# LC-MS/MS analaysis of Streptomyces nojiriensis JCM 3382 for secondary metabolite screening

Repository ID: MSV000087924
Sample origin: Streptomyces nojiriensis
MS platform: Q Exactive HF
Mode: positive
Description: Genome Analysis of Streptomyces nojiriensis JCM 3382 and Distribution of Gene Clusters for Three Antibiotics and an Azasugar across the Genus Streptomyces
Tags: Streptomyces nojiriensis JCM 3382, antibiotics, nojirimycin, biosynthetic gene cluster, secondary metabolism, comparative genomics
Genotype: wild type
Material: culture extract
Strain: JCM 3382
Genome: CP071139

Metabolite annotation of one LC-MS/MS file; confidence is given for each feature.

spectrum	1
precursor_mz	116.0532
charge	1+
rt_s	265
88.0222 : 1000 [C3H6NS+ (C2H4 lost)] / 59.9912 : 714 [CH2NS+ (C4H8 lost)] / 114.0918 : 105 / 74.0972 : 99 / 116.0534 : 99 [C5H10NS+ precursor]
73.0476 : 87 / 72.0452 : 79 / 70.0660 : 76 [C4H8N+ (CH2S lost)] / 82.9949 : 41 / 91.0582 : 41
92.0001 : 39 / 57.0708 : 37 / 89.0256 : 37 / 83.9944 : 36 / 74.0608 : 35
92.9995 : 33 / 69.0343 : 33
Annotation: Ion C5H10NS+, likely [M+H]+ of C5H9NS; structure open. Confidence 0.91.
Ranked candidates for C5H9NS [M+H]+: Butyl isothiocyanate, CCCCN=C=S 29%; butyl thiocyanate, CCCCSC#N 7%; 2-isothiocyanatobutane, CCC(C)N=C=S 5%; other 59%

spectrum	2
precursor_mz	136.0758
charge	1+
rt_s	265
136.0758 : 1000 [C8H10NO+ precursor] / 81.0706 : 184 [C6H9+ (C2HNO lost)] / 94.0657 : 133 [C6H8N+ (C2H2O lost)] / 95.0861 : 130 / 134.0636 : 96
95.0497 : 86 [C6H7O+ (C2H3N lost)] / 108.0812 : 61 [C7H10N+ (CO lost)] / 126.0552 : 60 / 93.0579 : 43 [C6H7N+•] / 93.0704 : 32 [C7H9+ (HNCO lost)]
97.0291 : 27 / 107.0859 : 27 / 97.0400 : 27 / 134.0966 : 23 / 79.0550 : 22 [C6H7+ (C2H3NO lost)]
88.0222 : 18 / 96.0451 : 18 [C5H6NO+ (C3H4 lost)] / 91.0548 : 15 [C7H7+ (CH3NO lost)] / 106.0658 : 14 [C7H8N+ (CH2O lost)] / 109.1013 : 12
80.0501 : 12 [C5H6N+ (C3H4O lost)] / 67.0550 : 11 [C5H7+ (C3H3NO lost)] / 116.0535 : 11 / 120.0444 : 11 [C7H6NO+ (CH4 lost)] / 57.0707 : 11
69.0708 : 10 [C5H9+ (C3HNO lost)] / 106.0323 : 7 / 73.0655 : 7
Annotation: Ion formula C8H10NO+; adduct and structure open. Confidence 0.98.

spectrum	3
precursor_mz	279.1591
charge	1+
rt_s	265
149.0235 : 1000 [C8H5O3+] / 189.9800 : 307 / 130.0501 : 142 / 149.0747 : 128 / 231.9905 : 107
235.9854 : 106 / 57.0708 : 89 [C4H9+] / 150.0268 : 78 / 116.0532 : 47 / 131.0641 : 43
84.0451 : 42 / 261.1289 : 41 / 233.0593 : 39 / 260.1151 : 32 / 160.0971 : 32
Annotation: Ion C16H23O4+, likely [M+H]+ of C16H22O4; structure open. Class: Benzene and substituted derivatives. Confidence 0.90.
Ranked candidates for C16H22O4 [M+H]+: Dibutyl phthalate, CCCCOC(=O)c1ccccc1C(=O)OCCCC 35%; Diisobutyl phthalate, CC(C)COC(=O)c1ccccc1C(=O)OCC(C)C 5%; other 60%

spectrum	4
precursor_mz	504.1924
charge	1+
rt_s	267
85.0291 : 1000 [C4H5O2+] / 145.0497 : 817 [C6H9O4+] / 127.0392 : 638 [C6H7O3+] / 97.0290 : 309 [C5H5O2+] / 163.0603 : 138 [C6H11O5+]
69.0343 : 89 [C4H5O+] / 109.0289 : 71 [C6H5O2+] / 99.0446 : 50 [C5H7O2+] / 91.0397 : 50 [C3H7O3+] / 73.0293 : 44 [C3H5O2+]
146.0531 : 42 / 126.0914 : 40 / 89.0603 : 35 / 61.0293 : 31
Annotation: Ion C18H34NO15+, likely [M+NH4]+ of C18H30O15; structure open. Confidence 0.98.

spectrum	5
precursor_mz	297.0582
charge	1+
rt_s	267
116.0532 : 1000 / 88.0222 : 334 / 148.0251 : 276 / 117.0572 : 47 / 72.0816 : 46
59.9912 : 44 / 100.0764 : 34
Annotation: Disulfiram, C10H20N2S4, [M+H]+, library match (level 2). SMILES CCN(CC)C(=S)SSC(=S)N(CC)CC. Class: Organic nitrogen compounds / Organonitrogen compounds.

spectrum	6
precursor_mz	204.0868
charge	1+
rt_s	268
126.0552 : 1000 [C6H8NO2+ (C2H6O3 lost)] / 204.0869 : 692 [C8H14NO5+ precursor] / 138.0551 : 618 [C7H8NO2+ (CH6O3 lost)] / 84.0451 : 400 [C4H6NO+] / 144.0656 : 358 [C6H10NO3+ (C2H4O2 lost)]
85.0291 : 280 [C4H5O2+] / 114.0553 : 275 [C5H8NO2+ (C3H6O3 lost)] / 176.0708 : 271 / 97.0290 : 262 [C5H5O2+] / 149.0236 : 255
186.0762 : 250 [C8H12NO4+ (H2O lost)] / 96.0450 : 227 [C5H6NO+] / 98.9847 : 201 / 158.0814 : 196 [C7H12NO3+ (CH2O2 lost)] / 168.0655 : 170 [C8H10NO3+ (2 H2O lost)]
113.9640 : 123 / 127.0392 : 116 [C6H7O3+ (C2H7NO2 lost)] / 156.0656 : 107 [C7H10NO3+ (CH4O2 lost)] / 60.0453 : 102 [C2H6NO+] / 98.0605 : 100 [C5H8NO+]
100.9890 : 98 / 127.0160 : 97 / 102.0556 : 90 [C4H8NO2+] / 55.0551 : 81 [C4H7+] / 140.0703 : 71 [C7H10NO2+ (CH2O2 + H2O lost)]
129.0199 : 68 / 145.0503 : 63 [C6H9O4+ (C2H5NO lost)] / 69.0343 : 62 [C4H5O+]
Annotation: Ion formula C8H14NO5+; adduct and structure open. Confidence 1.00.

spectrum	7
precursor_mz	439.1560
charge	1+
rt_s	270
126.0553 : 1000 [C6H8NO2+] / 138.0551 : 244 [C7H8NO2+] / 218.0661 : 186 [C8H12NO6+] / 115.0870 : 171 [C5H11N2O+] / 311.1273 : 136
84.0451 : 114 [C4H6NO+] / 200.0555 : 81 [C8H10NO5+] / 204.0872 : 78 [C8H14NO5+] / 168.0656 : 61 [C8H10NO3+] / 165.0696 : 61 [C13H9+]
127.0586 : 55 / 89.0604 : 44 [C4H9O2+] / 186.0761 : 40 / 133.0862 : 39 / 86.0608 : 38
277.1222 : 35
Annotation: Ion C16H27N2O12+, likely [M+H]+ of C16H26N2O12; structure open. Class: Organooxygen compounds. Confidence 0.99.

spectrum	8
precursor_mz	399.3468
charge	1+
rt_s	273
129.0548 : 1000 [C6H9O3+] / 311.2945 : 955 [C20H39O2+ (C4H8O2 lost)] / 111.0445 : 927 [C6H7O2+] / 149.0234 : 803 / 71.0863 : 764 [C5H11+]
127.0157 : 652 / 101.0602 : 646 [C5H9O2+] / 57.0708 : 611 [C4H9+] / 85.1019 : 535 [C6H13+] / 126.0552 : 392
152.0568 : 304 / 98.9847 : 267 / 201.0526 : 154 / 147.0654 : 130 [C6H11O4+] / 55.0550 : 115 [C4H7+]
309.2800 : 103 [C20H37O2+ (C4H10O2 lost)] / 283.2632 : 88 [C18H35O2+] / 95.0862 : 78 [C7H11+] / 83.0862 : 78 [C6H11+] / 268.1018 : 75
83.0499 : 75 [C5H7O+] / 116.0532 : 74 / 199.0728 : 74 / 178.0726 : 72 / 67.0551 : 68 [C5H7+]
84.0451 : 67 / 150.0268 : 60 / 113.0603 : 57 [C6H9O2+]
Annotation: Ion C24H47O4+, likely [M+H]+ of C24H46O4; structure open. Confidence 0.98.

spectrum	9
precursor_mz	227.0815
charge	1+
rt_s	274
227.0820 : 1000 [C13H11N2O2+ precursor] / 213.0661 : 833 [C12H9N2O2+ (CH2 lost)] / 185.0712 : 573 [C11H9N2O+ (C2H2O lost)] / 140.0344 : 224 / 210.1129 : 169
141.0658 : 163 / 209.1289 : 135 / 214.0693 : 129 / 87.0447 : 127 / 192.1023 : 118
130.0500 : 113 / 84.0451 : 106 [C4H6NO+] / 95.0861 : 102 / 191.1181 : 89 / 149.1074 : 82
109.1018 : 76 / 81.0706 : 76 / 186.0751 : 74 / 195.0555 : 66 [C12H7N2O+ (CH4O lost)] / 97.1017 : 60
86.0607 : 56 / 175.1487 : 53 / 83.0859 : 51 / 167.0599 : 49 [C11H7N2+ (C2H4O2 lost)] / 137.1076 : 46
209.0382 : 46 / 180.1757 : 45 / 107.0860 : 45
Annotation: Ion C13H11N2O2+, likely [M+H]+ of C13H10N2O2; structure open. Confidence 0.97.
Ranked candidates for C13H10N2O2 [M+H]+: COC(=O)c1nccc2c1[nH]c1ccccc12 16%; COC(=O)c1cc2c3ccccc3nc-2c[nH]1 (in silico) 9%; other 75%

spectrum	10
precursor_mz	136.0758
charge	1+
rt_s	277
136.0759 : 1000 [C8H10NO+ precursor] / 81.0706 : 201 [C6H9+ (C2HNO lost)] / 95.0861 : 149 / 94.0658 : 108 [C6H8N+ (C2H2O lost)] / 134.0635 : 91
95.0498 : 89 [C6H7O+ (C2H3N lost)] / 108.0813 : 47 [C7H10N+ (CO lost)] / 126.0552 : 46 / 93.0580 : 46 [C6H7N+•] / 107.0859 : 31
93.0706 : 25 [C7H9+ (HNCO lost)] / 134.0964 : 25 / 97.0290 : 23 / 120.0448 : 21 [C7H6NO+ (CH4 lost)] / 88.0222 : 16
97.0404 : 15 / 96.0451 : 14 [C5H6NO+ (C3H4 lost)] / 79.0549 : 14 [C6H7+ (C2H3NO lost)] / 67.0551 : 13 [C5H7+ (C3H3NO lost)] / 57.0708 : 13
91.0549 : 12 [C7H7+ (CH3NO lost)] / 69.0709 : 11 [C5H9+ (C3HNO lost)] / 106.0326 : 9 / 109.1017 : 8 / 107.0734 : 8
56.0505 : 7 / 69.0341 : 7 / 80.0499 : 6
Annotation: Ion formula C8H10NO+; adduct and structure open. Confidence 0.98.

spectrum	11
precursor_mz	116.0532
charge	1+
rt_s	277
88.0222 : 1000 [C3H6NS+ (C2H4 lost)] / 59.9912 : 725 [CH2NS+ (C4H8 lost)] / 116.0532 : 103 [C5H10NS+ precursor] / 74.0972 : 92 / 114.0918 : 91
73.0476 : 89 / 70.0660 : 68 [C4H8N+ (CH2S lost)] / 72.0452 : 65 / 91.0581 : 42 / 82.9950 : 34
91.0018 : 34 / 92.0000 : 31 / 74.0608 : 30
Annotation: Ion C5H10NS+, likely [M+H]+ of C5H9NS; structure open. Confidence 0.91.
Ranked candidates for C5H9NS [M+H]+: Butyl isothiocyanate, CCCCN=C=S 29%; butyl thiocyanate, CCCCSC#N 7%; 2-isothiocyanatobutane, CCC(C)N=C=S 5%; other 59%

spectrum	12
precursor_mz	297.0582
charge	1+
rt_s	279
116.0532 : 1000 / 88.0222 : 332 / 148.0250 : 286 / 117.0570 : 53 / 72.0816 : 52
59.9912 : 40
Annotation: Neutral formula C10H20N2S4 ([M+H]+); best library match Disulfiram, SMILES CCN(CC)C(=S)SSC(=S)N(CC)CC. Class: Organonitrogen compounds.

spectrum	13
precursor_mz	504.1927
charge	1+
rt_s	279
85.0291 : 1000 [C4H5O2+] / 145.0497 : 791 [C6H9O4+] / 127.0393 : 575 [C6H7O3+] / 97.0290 : 283 [C5H5O2+] / 163.0603 : 147 [C6H11O5+]
109.0289 : 72 [C6H5O2+] / 91.0396 : 69 [C3H7O3+] / 69.0343 : 57 [C4H5O+] / 99.0446 : 43 [C5H7O2+] / 73.0293 : 43 [C3H5O2+]
126.0918 : 42 / 146.0527 : 32
Annotation: Ion C18H34NO15+, likely [M+NH4]+ of C18H30O15; structure open. Class: Organooxygen compounds. Confidence 0.98.

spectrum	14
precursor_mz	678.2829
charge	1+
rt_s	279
138.0551 : 1000 [C7H8NO2+] / 301.1398 : 604 [C13H21N2O6+] / 168.0658 : 556 [C8H10NO3+] / 126.0552 : 520 [C6H8NO2+] / 186.0764 : 466 [C8H12NO4+]
204.0867 : 463 [C8H14NO5+] / 329.1347 : 383 [C14H21N2O7+] / 136.0619 : 363 [C5H6N5+] / 144.0657 : 345 [C6H10NO3+] / 102.0556 : 172 [C4H8NO2+]
89.0604 : 161 [C4H9O2+] / 273.1089 : 115 [C11H17N2O6+] / 116.0709 : 110 [C5H10NO2+] / 84.0451 : 101 [C4H6NO+] / 302.1428 : 83
162.0763 : 78 [C6H12NO4+] / 129.0661 : 75 [C5H9N2O2+] / 96.0449 : 66 [C5H6NO+] / 133.0861 : 64 [C6H13O3+] / 73.0293 : 50 [C3H5O2+]
147.0769 : 48 [C5H11N2O3+] / 205.0889 : 47 / 194.0488 : 46 / 139.0584 : 45 / 87.0447 : 44 [C4H7O2+]
330.1368 : 44 / 192.0329 : 44 / 60.0453 : 35
Annotation: Ion formula C27H44N5O15+; adduct and structure open. Confidence 1.00.

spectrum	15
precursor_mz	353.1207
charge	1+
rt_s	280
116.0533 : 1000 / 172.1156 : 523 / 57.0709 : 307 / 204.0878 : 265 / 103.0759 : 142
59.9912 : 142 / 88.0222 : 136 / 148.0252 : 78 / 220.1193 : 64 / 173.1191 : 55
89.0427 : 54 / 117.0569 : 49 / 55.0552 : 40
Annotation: No annotation.

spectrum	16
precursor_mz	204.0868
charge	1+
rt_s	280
138.0551 : 1000 [C7H8NO2+ (CH6O3 lost)] / 126.0552 : 867 [C6H8NO2+ (C2H6O3 lost)] / 204.0869 : 764 [C8H14NO5+ precursor] / 176.0708 : 630 / 85.0291 : 475 [C4H5O2+]
144.0657 : 474 [C6H10NO3+ (C2H4O2 lost)] / 149.0235 : 422 / 84.0451 : 396 [C4H6NO+] / 97.0290 : 385 [C5H5O2+] / 114.0554 : 358 [C5H8NO2+ (C3H6O3 lost)]
96.0450 : 295 [C5H6NO+] / 98.9847 : 283 / 168.0654 : 238 [C8H10NO3+ (2 H2O lost)] / 186.0762 : 214 [C8H12NO4+ (H2O lost)] / 113.9641 : 202
158.0816 : 152 [C7H12NO3+ (CH2O2 lost)] / 127.0394 : 142 [C6H7O3+ (C2H7NO2 lost)] / 156.0658 : 129 [C7H10NO3+ (CH4O2 lost)] / 98.0605 : 125 [C5H8NO+] / 60.0453 : 109 [C2H6NO+]
160.0606 : 104 [C6H10NO4+ (C2H4O lost)] / 69.0343 : 104 [C4H5O+] / 55.0551 : 103 [C4H7+] / 87.0448 : 93 [C4H7O2+] / 100.9889 : 92
127.0157 : 90 / 102.0555 : 86 [C4H8NO2+] / 139.0589 : 84
Annotation: Ion formula C8H14NO5+; adduct and structure open. Class: Organooxygen compounds. Confidence 1.00. Co-elutes with 14, which gives this ion as a fragment: possibly formed in the source.

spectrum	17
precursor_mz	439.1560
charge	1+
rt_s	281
126.0553 : 1000 [C6H8NO2+] / 138.0551 : 287 [C7H8NO2+] / 218.0661 : 200 [C8H12NO6+] / 115.0870 : 158 [C5H11N2O+] / 84.0451 : 103 [C4H6NO+]
200.0555 : 90 [C8H10NO5+] / 311.1279 : 86 / 168.0659 : 78 [C8H10NO3+] / 204.0870 : 71 [C8H14NO5+] / 89.0604 : 68 [C4H9O2+]
127.0585 : 62 / 165.0697 : 57 [C13H9+] / 133.0862 : 57 [C6H13O3+] / 86.0608 : 49 [C4H8NO+] / 98.0607 : 37
144.0659 : 31
Annotation: Ion C16H27N2O12+, likely [M+H]+ of C16H26N2O12; structure open. Class: Organooxygen compounds. Confidence 0.99.

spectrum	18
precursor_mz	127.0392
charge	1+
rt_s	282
109.0289 : 1000 [C6H5O2+ (H2O lost)] / 98.9847 : 916 / 81.0342 : 505 [C5H5O+ (CH2O2 lost)] / 127.0392 : 439 [C6H7O3+ precursor] / 69.0343 : 374 [C4H5O+ (C2H2O2 lost)]
114.0553 : 266 / 53.0395 : 145 [C4H5+ (C2H2O3 lost)] / 99.0446 : 145 [C5H7O2+ (CO lost)] / 97.0290 : 134 [C5H5O2+ (CH2O lost)] / 85.0291 : 132 [C4H5O2+ (C2H2O lost)]
68.0504 : 109 / 71.0499 : 70 [C4H7O+ (C2O2 lost)] / 84.0451 : 64 / 55.0188 : 60 [C3H3O+ (C3H4O2 lost)] / 125.0714 : 57
110.0606 : 55 / 110.0323 : 54 / 83.0135 : 46 [C4H3O2+ (C2H4O lost)] / 96.0450 : 45 / 82.0656 : 37
100.0762 : 34 / 57.0344 : 30
Annotation: Ion formula C6H7O3+; adduct and structure open. Confidence 1.00.

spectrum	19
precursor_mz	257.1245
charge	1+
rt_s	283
172.1082 : 1000 [C7H14N3O2+ (C3H3NO2 lost)] / 130.0977 : 469 [C5H12N3O+] / 113.0714 : 384 [C5H9N2O+] / 153.0661 : 254 [C7H9N2O2+] / 84.0451 : 189 [C4H6NO+]
215.1142 : 139 [C8H15N4O3+ (C2H2O lost)] / 212.0557 : 129 / 166.0504 : 106 [C8H8NO3+ (C2H9N3O lost)] / 128.0706 : 96 [C6H10NO2+] / 89.0602 : 92 [C4H9O2+]
194.0450 : 89 / 173.1123 : 81 / 93.0706 : 71 [C7H9+] / 97.0290 : 68 [C5H5O2+] / 85.0655 : 64 [C5H9O+]
168.0658 : 63 [C8H10NO3+ (C2H7N3O lost)] / 133.0861 : 61 [C6H13O3+] / 123.0557 : 58 [C6H7N2O+] / 114.0555 : 57 [C5H8NO2+] / 154.0978 : 56 [C7H12N3O+]
212.0923 : 55 / 130.0499 : 55 [C5H8NO3+] / 111.0808 : 55 [C7H11O+] / 196.0969 : 47 / 144.1019 : 46 [C7H14NO2+]
170.0929 : 44 [C7H12N3O2+ (C3H5NO2 lost)] / 198.0870 : 44 [C8H12N3O3+ (C2H5NO lost)] / 109.1016 : 43 [C8H13+]
Annotation: Ion C10H17N4O4+, likely [M+H]+ of C10H16N4O4; structure open. Confidence 0.80.

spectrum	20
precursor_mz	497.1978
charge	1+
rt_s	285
138.0551 : 1000 [C7H8NO2+] / 126.0552 : 550 [C6H8NO2+] / 204.0870 : 458 [C8H14NO5+] / 168.0658 : 395 [C8H10NO3+] / 186.0763 : 379 [C8H12NO4+]
220.1194 : 338 [C9H18NO5+] / 89.0603 : 268 [C4H9O2+] / 144.0658 : 151 [C6H10NO3+] / 57.0708 : 151 [C4H9+] / 133.0862 : 138 [C6H13O3+]
204.0660 : 122 [C11H10NO3+] / 70.0660 : 121 [C4H8N+] / 366.1771 : 117 [C15H28NO9+] / 102.1282 : 78 [C6H16N+] / 71.0864 : 78 [C5H11+]
139.0583 : 56 / 84.0451 : 56 [C4H6NO+] / 352.1623 : 54 / 97.0654 : 50 [C6H9O+] / 85.1019 : 44 [C6H13+]
67.0552 : 42 [C5H7+] / 111.0449 : 39 / 96.0448 : 37 / 81.0705 : 35 / 276.1079 : 35
169.0693 : 34 / 205.0907 : 31 / 160.0431 : 30
Annotation: Ion C19H33N2O13+, likely [M+H]+ of C19H32N2O13; structure open. Confidence 0.96.

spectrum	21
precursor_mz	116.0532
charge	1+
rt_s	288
88.0222 : 1000 [C3H6NS+ (C2H4 lost)] / 59.9912 : 730 [CH2NS+ (C4H8 lost)] / 73.0476 : 106 / 116.0533 : 99 [C5H10NS+ precursor] / 74.0972 : 93
114.0917 : 86 / 72.0452 : 76 / 70.0659 : 69 [C4H8N+ (CH2S lost)] / 91.0581 : 41 / 114.0554 : 41
57.0708 : 39 / 92.0003 : 33 / 82.9950 : 32 / 69.0344 : 32 / 83.9943 : 31
92.9995 : 30
Annotation: Ion C5H10NS+, likely [M+H]+ of C5H9NS; structure open. Confidence 0.91.
Ranked candidates for C5H9NS [M+H]+: Butyl isothiocyanate, CCCCN=C=S 30%; butyl thiocyanate, CCCCSC#N 7%; 2-isothiocyanatobutane, CCC(C)N=C=S 5%; other 58%

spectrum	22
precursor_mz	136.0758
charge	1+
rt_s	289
136.0758 : 1000 [C8H10NO+ precursor] / 81.0706 : 216 [C6H9+ (C2HNO lost)] / 94.0657 : 164 [C6H8N+ (C2H2O lost)] / 95.0861 : 139 / 95.0498 : 92 [C6H7O+ (C2H3N lost)]
134.0637 : 83 / 108.0813 : 62 [C7H10N+ (CO lost)] / 93.0579 : 51 [C6H7N+•] / 120.0448 : 48 [C7H6NO+ (CH4 lost)] / 134.0965 : 40
107.0860 : 34 / 97.0292 : 28 / 93.0704 : 25 [C7H9+ (HNCO lost)] / 79.0548 : 20 [C6H7+ (C2H3NO lost)] / 126.0552 : 19
88.0222 : 18 / 96.0449 : 17 [C5H6NO+ (C3H4 lost)] / 91.0549 : 16 [C7H7+ (CH3NO lost)] / 109.1017 : 15 / 97.0400 : 12
67.0549 : 12 [C5H7+ (C3H3NO lost)] / 69.0344 : 11 [C4H5O+ (C4H5N lost)] / 109.0654 : 9 [C7H9O+ (HCN lost)] / 57.0707 : 9 / 106.0654 : 9
92.0501 : 8 / 59.9909 : 8 / 110.0608 : 8
Annotation: Ion formula C8H10NO+; adduct and structure open. Confidence 0.98.
